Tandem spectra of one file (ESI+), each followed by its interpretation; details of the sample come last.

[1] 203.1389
strong (>30%): 132.102 [C6H14NO2+ loss of C3H5NO] 86.096 [C5H12N+] 85.028 [C4H5O2+]
medium (5-30%): 157.134 [C8H17N2O+ loss of CH2O2] 145.049 116.071 [C5H10NO2+ loss of C4H9NO] 88.087 84.081 [C5H10N+] 70.065 [C4H8N+] 60.081 [C3H10N+]
Assignment: Likely formula C9H18N2O3 ([M+H]+, ion C9H19N2O3+). Confidence 0.94. Retention 0.4 min.
Structure candidates for C9H18N2O3 [M+H]+, most likely first: Ala-Ile, CCC(C)C(NC(=O)C(C)N)C(=O)O, p=0.13; Ala-Leu, CC(C)CC(NC(=O)C(C)N)C(=O)O, p=0.04; none of these, p=0.83

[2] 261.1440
strong (>30%): 86.096 [C5H12N+] 84.081 [C5H10N+]
medium (5-30%): 243.133 [C11H19N2O4+ loss of H2O] 197.128 147.113 [C6H15N2O2+] 132.102 130.086 [C6H12NO2+] 130.050 [C5H8NO3+] 129.102 84.044 [C4H6NO+]
Assignment: Formula C11H20N2O5, ion [M+H]+. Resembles Leu-Glu (CC(C)CC(N)C(=O)NC(CCC(=O)O)C(=O)O) but not peak for peak; possibly an isomer. Retention 0.4 min.

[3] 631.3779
strong (>30%): 631.381 [C27H51N8O9+ precursor] 175.119 [C6H15N4O2+] 129.102 86.096 [C5H12N+] 70.065 [C4H8N+]
medium (5-30%): 199.181 [C11H23N2O+] 158.093 [C6H12N3O2+] 116.070 [C5H10NO2+] 84.081 [C5H10N+] 84.045 [C4H6NO+]
Assignment: Ion formula C27H51N8O9+; adduct and structure open. Confidence 0.94. Retention 0.4 min.

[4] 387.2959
strong (>30%): 387.298 [C19H39N4O4+ precursor] 84.081 [C5H10N+]
medium (5-30%): 274.212 [C13H28N3O3+] 228.207 [C12H26N3O+] 183.149 [C10H19N2O+] 129.139 [C7H17N2+] 129.102 86.096 [C5H12N+] 72.081 [C4H10N+] 70.065 [C4H8N+]
Assignment: Likely formula C19H38N4O4 ([M+H]+, ion C19H39N4O4+). Likely class: Carboxylic acids and derivatives. Confidence 0.96. Retention 0.4 min.

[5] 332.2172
strong (>30%): 86.096 [C5H12N+]
medium (5-30%): 215.139 [C10H19N2O3+] 201.087 [C8H13N2O4+] 185.165 [C10H21N2O+] 157.133 [C8H17N2O+] 136.062 129.102 84.081 [C5H10N+] 72.081 [C4H10N+] 70.065 [C4H8N+]
Assignment: Likely formula C15H29N3O5 ([M+H]+, ion C15H30N3O5+). Confidence 0.97. Retention 0.4 min.

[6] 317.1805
strong (>30%): 86.096 [C5H12N+] 70.065 [C4H8N+]
medium (5-30%): 215.139 [C10H19N2O3+] 147.113 [C6H15N2O2+] 143.118 [C7H15N2O+] 130.086 [C6H12NO2+] 129.102 84.081 [C5H10N+] 84.044 [C4H6NO+] 72.081 [C4H10N+]
Assignment: Likely formula C13H24N4O5 ([M+H]+, ion C13H25N4O5+). Confidence 0.97. Retention 0.4 min.

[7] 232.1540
strong (>30%): 86.096 [C5H12N+] 85.028 [C4H5O2+]
medium (5-30%): 232.154 [C11H22NO4+ precursor] 173.081 [C8H13O4+ loss of C3H9N] 74.060 [C3H8NO+] 60.081 [C3H10N+]
weak (<5%): 132.102 [C6H14NO2+]
Assignment: Level 3: CAR 4:0 | C11H21NO4 | [M+H]+. Retention 0.4 min.

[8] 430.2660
strong (>30%): 147.076 [C5H11N2O3+] 86.096 [C5H12N+]
medium (5-30%): 260.160 [C11H22N3O4+] 171.113 [C8H15N2O2+] 143.118 [C7H15N2O+] 130.050 [C5H8NO3+] 129.102 84.081 [C5H10N+] 72.081 [C4H10N+] 70.065 [C4H8N+]
Assignment: Likely formula C19H35N5O6 ([M+H]+, ion C19H36N5O6+). Confidence 0.98. Retention 0.5 min.

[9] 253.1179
strong (>30%): 166.086 [C9H12NO2+ loss of C3H5NO2] 120.081 [C8H10N+ phenylalanine immonium] 60.045 [C2H6NO+]
medium (5-30%): 253.119 [C12H17N2O4+ precursor] 235.118 207.113 [C11H15N2O2+ loss of CH2O2] 156.077 136.076 [C8H10NO+] 110.071 70.065 [C4H8N+]
Assignment: Putatively Ser-phe (C12H16N2O4, [M+H]+): OCC(N)C(=O)NC(Cc1ccccc1)C(=O)O. Retention 0.5 min.

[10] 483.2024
strong (>30%): 110.071 [C5H8N3+]
medium (5-30%): 311.117 [C13H19N4O3S+] 173.092 [C7H13N2O3+] 156.077 [C6H10N3O2+] 136.076 [C8H10NO+] 120.081 [C8H10N+] 86.097 [C5H12N+] 70.065 [C4H8N+]
weak (<5%): 483.200 [C20H31N6O6S+ precursor]
Assignment: Likely formula C20H30N6O6S ([M+H]+, ion C20H31N6O6S+). Likely class: Carboxylic acids and derivatives. Confidence 0.98. Retention 0.5 min.
Structure candidates for C20H30N6O6S [M+H]+, most likely first: CSCCC(NC(C)=O)C(=O)NC(Cc1cnc[nH]1)C(=O)N1CCCC1C(=O)NCC(=O)O (in silico), p=0.23; none of these, p=0.77

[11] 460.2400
strong (>30%): 129.102 86.096 [C5H12N+] 72.081 [C4H10N+]
medium (5-30%): 201.123 [C9H17N2O3+] 173.128 [C8H17N2O2+] 147.113 [C6H15N2O2+] 130.086 [C6H12NO2+] 84.081 [C5H10N+] 84.044 [C4H6NO+] 70.065 [C4H8N+]
Assignment: Likely formula C19H33N5O8 ([M+H]+, ion C19H34N5O8+). Confidence 0.91. Retention 0.5 min.

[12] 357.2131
strong (>30%): 155.081 [C7H11N2O2+] 129.102 86.096 [C5H12N+] 84.081 [C5H10N+] 70.065 [C4H8N+]
medium (5-30%): 357.214 [C16H29N4O5+ precursor] 268.166 [C13H22N3O3+ loss of C3H7NO2] 229.155 [C11H21N2O3+] 110.071 [C5H8N3+] 72.081 [C4H10N+]
Assignment: Likely formula C16H28N4O5 ([M+H]+, ion C16H29N4O5+). Confidence 0.96. Retention 0.5 min.

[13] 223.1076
strong (>30%): 166.086 [C9H12NO2+ loss of C2H3NO] 120.081 [C8H10N+ phenylalanine immonium]
medium (5-30%): 177.102 [C10H13N2O+ loss of CH2O2]
Assignment: Putatively Glycyl-L-phenylalanine (C11H14N2O3, [M+H]+): NCC(=O)NC(Cc1ccccc1)C(=O)O. Retention 0.5 min.

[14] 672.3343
strong (>30%): 170.092 [C7H12N3O2+] 124.087 [C6H10N3+] 70.065 [C4H8N+]
medium (5-30%): 299.135 [C12H19N4O5+] 281.124 [C12H17N4O4+] 263.113 233.129 [C13H17N2O2+] 183.149 [C10H19N2O+] 136.076 [C8H10NO+] 86.097 [C5H12N+]
Assignment: Ion formula C32H46N7O9+; adduct and structure open. Confidence 0.98. Retention 0.5 min.

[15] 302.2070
strong (>30%): 185.165 [C10H21N2O+] 86.096 [C5H12N+] 72.081 [C4H10N+] 70.065 [C4H8N+]
medium (5-30%): 170.060 129.102 120.081 [C8H10N+] 110.071 [C5H8N3+] 102.091 [C5H12NO+] 84.081 [C5H10N+]
Assignment: Likely formula C14H27N3O4 ([M+H]+, ion C14H28N3O4+). Confidence 0.98. Retention 0.5 min.
Structure candidates for C14H27N3O4 [M+H]+, most likely first: Ile-Val-Ala, CCC(C)C(N)C(=O)NC(C(=O)NC(C)C(=O)O)C(C)C, p=0.07; Leu-Val-Ala, CC(C)CC(N)C(=O)NC(C(=O)NC(C)C(=O)O)C(C)C, p=0.06; none of these, p=0.87

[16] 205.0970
strong (>30%): 188.071 [C11H10NO2+ loss of NH3] 146.060 [C9H8NO+ loss of C2H5NO] 120.081 85.028
medium (5-30%): 159.092 [C10H11N2+ loss of CH2O2] 145.050 144.081 [C10H10N+ loss of CH3NO2] 132.081 [C9H10N+ loss of C2H3NO2] 118.065 [C8H8N+ loss of C3H5NO2] 60.081
Assignment: [M+H]+ of C11H12N2O2. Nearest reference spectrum Tryptophan, NC(Cc1c[nH]c2ccccc12)C(=O)O; the fit is partial, so an isomer is as likely. Alternative with the same formula: O=C(O)CNCc1c[nH]c2ccccc12. Retention 0.5 min.

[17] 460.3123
strong (>30%): 129.102 86.097 [C5H12N+]
medium (5-30%): 460.319 201.123 [C9H17N2O3+] 173.129 [C8H17N2O2+] 147.113 [C6H15N2O2+] 84.081 [C5H10N+] 84.044 [C4H6NO+] 72.081 [C4H10N+] 70.065 [C4H8N+]
Assignment: Likely formula C21H41N5O6 ([M+H]+, ion C21H42N5O6+). Confidence 0.76. Retention 0.5 min.

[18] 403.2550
strong (>30%): 191.103 [C7H15N2O4+] 185.165 [C10H21N2O+] 86.096 [C5H12N+] 72.081 [C4H10N+]
medium (5-30%): 213.160 [C11H21N2O2+] 201.087 [C8H13N2O4+] 173.092 [C7H13N2O3+] 157.134 [C8H17N2O+] 74.060 [C3H8NO+] 70.065 [C4H8N+]
Assignment: Likely formula C18H34N4O6 ([M+H]+, ion C18H35N4O6+). Confidence 0.99. Retention 0.5 min.

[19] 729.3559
strong (>30%): 227.114 [C9H15N4O3+] 136.076 [C8H10NO+] 124.087 [C6H10N3+] 70.065 [C4H8N+]
medium (5-30%): 261.124 [C14H17N2O3+] 242.129 [C14H16N3O+] 235.119 [C11H15N4O2+] 233.128 [C13H17N2O2+] 183.149 [C10H19N2O+] 86.097 [C5H12N+]
Assignment: Likely formula C34H48N8O10 ([M+H]+, ion C34H49N8O10+). Confidence 0.93. Retention 0.5 min.

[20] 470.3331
strong (>30%): 244.165 [C11H22N3O3+] 215.139 [C10H19N2O3+] 147.113 [C6H15N2O2+] 129.102 110.071 [C5H8N3+] 86.096 [C5H12N+] 84.081 [C5H10N+] 70.065 [C4H8N+]
medium (5-30%): 470.335 [C23H44N5O5+ precursor] 156.077 [C6H10N3O2+]
Assignment: Ion formula C23H44N5O5+; adduct and structure open. Confidence 1.00. Retention 0.5 min.

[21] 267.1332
strong (>30%): 166.086 [C9H12NO2+] 120.081 [C8H10N+ phenylalanine immonium] 74.060 [C3H8NO+]
medium (5-30%): 267.133 [C13H19N2O4+ precursor] 221.129 [C12H17N2O2+ loss of CH2O2] 86.096 [C5H12N+] 84.081 [C5H10N+] 84.045 [C4H6NO+] 56.050 [C3H6N+]
weak (<5%): 70.065 [C4H8N+]
Assignment: H-Thr-Phe-OH, C13H18N2O4, [M+H]+, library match (level 2). SMILES CC(O)C(N)C(=O)NC(Cc1ccccc1)C(=O)O. Retention 0.6 min.

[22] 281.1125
strong (>30%): 166.086 [C9H12NO2+] 136.076 120.081 [C8H10N+ phenylalanine immonium]
medium (5-30%): 246.076 [C13H12NO4+ loss of H2O + NH3] 235.108 [C12H15N2O3+ loss of CH2O2] 221.092 [C11H13N2O3+ loss of C2H4O2] 200.071 [C12H10NO2+ loss of CH7NO3] 175.087 [C10H11N2O+] 88.039 [C3H6NO2+] 72.081
Assignment: Putatively Asp-Phe (C13H16N2O5, [M+H]+): NC(CC(=O)O)C(=O)NC(Cc1ccccc1)C(=O)O. Retention 0.6 min.

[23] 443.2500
strong (>30%): 227.103 [C10H15N2O4+] 199.144 [C10H19N2O2+] 171.149 [C9H19N2O+] 116.071 [C5H10NO2+] 86.096 [C5H12N+] 72.081 [C4H10N+] 70.065 [C4H8N+]
medium (5-30%): 215.140 [C10H19N2O3+] 129.102 84.081 [C5H10N+]
Assignment: Likely formula C20H34N4O7 ([M+H]+, ion C20H35N4O7+). Confidence 1.00. Retention 0.6 min.
Structure candidates for C20H34N4O7 [M+H]+, most likely first: CC(C)C(N)C(=O)NC(C(=O)NC(CCC(=O)O)C(=O)N1CCCC1C(=O)O)C(C)C (in silico), p=0.18; none of these, p=0.82

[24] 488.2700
strong (>30%): 129.102 86.096 [C5H12N+] 72.081 [C4H10N+] 70.065 [C4H8N+]
medium (5-30%): 228.135 [C10H18N3O3+] 215.139 [C10H19N2O3+] 201.123 [C9H17N2O3+] 147.113 [C6H15N2O2+] 147.076 [C5H11N2O3+] 84.081 [C5H10N+]
Assignment: Ion formula C21H38N5O8+; adduct and structure open. Confidence 0.97. Retention 0.6 min.

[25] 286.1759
strong (>30%): 86.096 [C5H12N+] 72.081 [C4H10N+] 70.065 [C4H8N+]
medium (5-30%): 215.139 [C10H19N2O3+ loss of C3H5NO] 173.092 [C7H13N2O3+] 155.081 [C7H11N2O2+] 129.102 127.086 [C6H11N2O+] 110.071 [C5H8N3+] 84.081 [C5H10N+]
Assignment: Likely formula C13H23N3O4 ([M+H]+, ion C13H24N3O4+). Confidence 0.96. Retention 0.6 min.
Structure candidates for C13H23N3O4 [M+H]+, most likely first: Ala-Val-Pro, CC(N)C(=O)NC(C(=O)N1CCCC1C(=O)O)C(C)C, p=0.30; none of these, p=0.70

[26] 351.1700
strong (>30%): 120.081 [C8H10N+] 86.097 [C5H12N+] 72.081 [C4H10N+] 70.065 [C4H8N+]
medium (5-30%): 177.102 [C10H13N2O+] 173.129 136.076 [C8H10NO+] 110.071 84.081 [C5H10N+] 84.044 [C4H6NO+]
Assignment: C21H23N2O3+ fits the precursor and fragments; [M+H]+ of C21H22N2O3. Structure not assigned. Retention 0.6 min.

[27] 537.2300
strong (>30%): 120.081 [C8H10N+]
medium (5-30%): 276.134 [C14H18N3O3+] 136.076 [C8H10NO+] 129.102 129.066 [C5H9N2O2+] 110.071 [C5H8N3+] 86.096 [C5H12N+] 84.081 [C5H10N+] 72.081 [C4H10N+] 70.065 [C4H8N+]
Assignment: Ion formula C23H33N6O9+; adduct and structure open. Confidence 0.98. Retention 0.6 min.

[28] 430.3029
strong (>30%): 215.139 [C10H19N2O3+] 147.076 [C5H11N2O3+] 129.102 86.097 [C5H12N+] 72.081 [C4H10N+] 70.065 [C4H8N+]
medium (5-30%): 171.113 [C8H15N2O2+] 143.118 [C7H15N2O+] 130.050 [C5H8NO3+] 84.081 [C5H10N+]
Assignment: Likely formula C20H39N5O5 ([M+H]+, ion C20H40N5O5+). Confidence 0.96. Retention 0.7 min.

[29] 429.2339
strong (>30%): 215.139 [C10H19N2O3+] 86.096 [C5H12N+] 70.065 [C4H8N+]
medium (5-30%): 187.108 [C8H15N2O3+] 147.076 [C5H11N2O3+] 143.118 [C7H15N2O+] 130.050 [C5H8NO3+] 129.102 84.081 [C5H10N+] 72.081 [C4H10N+]
Assignment: Likely formula C19H32N4O7 ([M+H]+, ion C19H33N4O7+). Confidence 0.95. Retention 0.7 min.
Structure candidates for C19H32N4O7 [M+H]+, most likely first: CC(C)C(N)C(=O)NC(CC(=O)O)C(=O)N1CCCC1C(=O)NC(C(=O)O)C(C)C (in silico), p=0.22; none of these, p=0.78

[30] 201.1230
strong (>30%): 173.128 [C8H17N2O2+ loss of CO] 102.055 [C4H8NO2+ loss of C5H9NO] 86.097 [C5H12N+] 72.081 [C4H10N+]
medium (5-30%): 156.102 [C8H14NO2+ loss of CH3NO] 141.102 [C7H13N2O+ loss of C2H4O2] 128.107 [C7H14NO+ loss of C2H3NO2] 87.055 [C3H7N2O+] 84.045 [C4H6NO+] 60.045 [C2H6NO+]
Assignment: Ion formula C9H17N2O3+; adduct and structure open. Confidence 1.00. Retention 0.7 min.

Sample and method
Sample origin: Mus musculus
MS platform: Q Exactive
Preparation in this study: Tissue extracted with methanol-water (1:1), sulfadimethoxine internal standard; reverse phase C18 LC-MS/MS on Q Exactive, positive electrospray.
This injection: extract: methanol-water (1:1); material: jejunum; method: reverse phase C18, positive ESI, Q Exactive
Project: ABX 3D Mouse Plates 1-16
